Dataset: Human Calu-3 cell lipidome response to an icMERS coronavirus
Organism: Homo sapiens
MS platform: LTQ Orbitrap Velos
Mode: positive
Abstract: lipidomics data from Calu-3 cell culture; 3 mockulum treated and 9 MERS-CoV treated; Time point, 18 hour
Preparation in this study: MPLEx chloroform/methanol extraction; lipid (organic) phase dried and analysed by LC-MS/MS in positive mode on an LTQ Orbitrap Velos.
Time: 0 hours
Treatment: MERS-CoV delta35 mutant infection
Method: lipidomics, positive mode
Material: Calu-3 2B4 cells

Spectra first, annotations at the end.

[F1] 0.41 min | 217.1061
217.1068,1.00 <C10H17O5+ (precursor)> / 199.0968,0.08 <C10H15O4+ loss of H2O> / 173.0804,0.55 <C8H13O4+ loss of C2H4O> / 155.0700,1.00 <C8H11O3+ loss of C2H6O2> / 111.0437,0.25 <C6H7O2+>
[F2] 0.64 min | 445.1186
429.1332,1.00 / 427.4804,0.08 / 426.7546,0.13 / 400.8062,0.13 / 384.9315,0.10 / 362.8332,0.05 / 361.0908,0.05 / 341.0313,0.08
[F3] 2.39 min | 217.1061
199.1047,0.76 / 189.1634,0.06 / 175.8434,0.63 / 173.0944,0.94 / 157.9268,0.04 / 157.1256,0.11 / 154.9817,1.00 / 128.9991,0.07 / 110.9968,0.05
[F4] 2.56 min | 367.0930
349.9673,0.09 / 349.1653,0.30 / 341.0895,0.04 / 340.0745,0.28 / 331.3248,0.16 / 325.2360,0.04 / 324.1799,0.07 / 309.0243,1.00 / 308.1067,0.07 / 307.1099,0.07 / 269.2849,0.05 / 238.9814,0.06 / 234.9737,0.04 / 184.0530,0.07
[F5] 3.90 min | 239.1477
239.1484,0.24 <C10H23O6+ (precursor)> / 195.1223,0.08 <C8H19O5+ loss of C2H4O> / 177.1117,0.12 <C8H17O4+ loss of C2H6O2> / 151.0961,0.08 <C6H15O4+ loss of C4H8O2> / 133.0856,1.00 <C6H13O3+>
[F6] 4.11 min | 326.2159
326.2179,0.24 <C14H32NO7+ (precursor)> / 221.1389,0.04 <C10H21O5+> / 177.1119,0.16 <C8H17O4+> / 133.0856,1.00 <C6H13O3+> / 131.0700,0.06 <C6H11O3+>
[F7] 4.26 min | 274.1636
256.1536,0.18 <C13H22NO4+ loss of H2O> / 239.1260,0.09 <C13H19O4+ loss of H2O + NH3> / 221.1168,0.07 <C13H17O3+ loss of 2 H2O + NH3> / 215.1272,0.06 <C11H19O4+ loss of C2H5NO> / 196.1116,0.08 / 193.1210,0.08 <C12H17O2+ loss of CH7NO3> / 169.0854,0.98 <C9H13O3+> / 130.0859,1.00 / 123.0797,0.11 <C8H11O+> / 113.0594,0.08 <C6H9O2+> / 111.0438,0.06 <C6H7O2+> / 109.0644,0.25 <C7H9O+> / 97.0643,0.13 <C6H9O+> / 95.0846,0.06 <C7H11+>
[F8] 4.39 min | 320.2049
320.2059,0.19 <C15H30NO6+ (precursor)> / 267.1590,0.10 <C15H23O4+ loss of 2 H2O + NH3> / 185.1170,0.15 <C10H17O3+> / 167.1069,0.10 <C10H15O2+> / 157.0861,0.15 <C8H13O3+> / 141.0914,0.09 <C8H13O2+> / 127.0747,0.41 <C7H11O2+> / 123.0803,0.14 <C8H11O+> / 113.0593,1.00 <C6H9O2+> / 101.0592,0.19 <C5H9O2+> / 99.0794,0.13 <C6H11O+> / 99.0438,0.16 <C5H7O2+> / 97.0640,0.26 <C6H9O+> / 95.0844,0.09 <C7H11+>
[F9] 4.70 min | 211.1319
211.1320,0.15 <C12H19O3+ (precursor)> / 193.1218,0.22 <C12H17O2+ loss of H2O> / 175.1112,0.12 <C12H15O+ loss of 2 H2O> / 165.1269,0.11 <C11H17O+ loss of CH2O2> / 151.1114,1.00 <C10H15O+ loss of C2H4O2> / 147.1166,0.24 <C11H15+ loss of CH2O2 + H2O> / 137.0957,0.06 <C9H13O+ loss of C3H6O2> / 123.1164,0.07 <C9H15+ loss of C3H4O3> / 123.0801,0.10 <C8H11O+ loss of C4H8O2> / 119.0851,0.07 <C9H11+ loss of C3H8O3> / 115.0750,0.04 <C6H11O2+ loss of C6H8O> / 109.1008,0.04 <C8H13+> / 107.0851,0.06 <C8H11+>
[F10] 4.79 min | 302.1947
302.1916,0.28 / 284.1833,0.10 / 256.2150,0.09 / 244.1548,0.15 <C12H22NO4+ loss of C3H6O> / 215.1272,0.22 <C11H19O4+ loss of C4H9NO> / 181.1214,0.17 <C11H17O2+> / 179.1063,0.11 / 139.0754,0.09 <C8H11O2+> / 130.0859,0.24 <C6H12NO2+> / 124.1120,0.21 <C8H14N+> / 123.0800,1.00 <C8H11O+> / 121.1008,0.10 <C9H13+> / 99.0436,0.14 <C5H7O2+> / 97.0642,0.35 <C6H9O+>
[F11] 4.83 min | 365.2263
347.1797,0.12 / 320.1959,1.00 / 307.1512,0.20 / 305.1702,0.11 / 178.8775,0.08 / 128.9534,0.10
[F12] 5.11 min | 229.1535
229.1542,1.00 <C11H21N2O3+ (precursor)> / 201.1591,0.03 <C10H21N2O2+ loss of CO> / 197.1147,0.02 / 197.0703,0.16 / 169.1335,0.05 <C9H17N2O+ loss of C2H4O2> / 168.1378,0.04 <C10H18NO+ loss of CH3NO2> / 155.0699,0.19 <C8H11O3+ loss of C3H10N2> / 154.1228,0.02 <C9H16NO+ loss of C2H5NO2> / 138.1271,0.02 <C9H16N+ loss of C2H5NO3> / 127.0386,0.05 <C6H7O3+> / 123.1164,0.17 <C9H15+> / 112.0752,0.05 <C6H10NO+> / 102.0911,0.01 <C5H12NO+> / 102.0545,0.03 <C4H8NO2+>

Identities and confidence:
F1 (217.1061): Ion C10H17O5+; neutral C10H16O5, RDBE 3; structure open.
F2 (445.1186): Unknown.
F3 (217.1061): No annotation.
F4 (367.0930): Unknown.
F5 (239.1477): [M+H]+ of C10H22O6: pentaethylene glycol, OCCOCCOCCOCCOCCO, or an isomer much like it. Likely class: Organooxygen compounds.
Candidates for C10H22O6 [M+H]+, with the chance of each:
- 47% pentaethylene glycol, OCCOCCOCCOCCOCCO
- 53% other
F6 (326.2159): Likely formula C14H28O7 ([M+NH4]+, ion C14H32NO7+).
Candidates, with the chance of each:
- 50% 21-Crown-7, C1COCCOCCOCCOCCOCCOCCO1 as [M+NH4]+
- 14% C=COCCOCCOCCOCCOCCOCCO as [M+NH4]+
- 5% 2-methyl-1,3,6,9,12,15,18-heptaoxacycloicosane, CC1OCCOCCOCCOCCOCCOCCO1 as [M+NH4]+
- 4% NCCOCCOCCOCCOCCOCCOCCO as [M+H]+
- 27% other
F7 (274.1636): The ion is C13H24NO5+.
F8 (320.2049): The ion is C15H30NO6+.
F9 (211.1319): Likely formula C12H18O3 ([M+H]+, ion C12H19O3+).
Candidates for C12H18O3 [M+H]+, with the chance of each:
- 21% Jasmonic acid, CCC=CCC1C(=O)CCC1CC(=O)O
- 9% CCCc1oc(CCC(=O)O)c(C)c1C (in silico)
- 70% other
F10 (302.1947): The ion is C15H28NO5+.
F11 (365.2263): Not annotated.
F12 (229.1535): The ion is C11H21N2O3+.
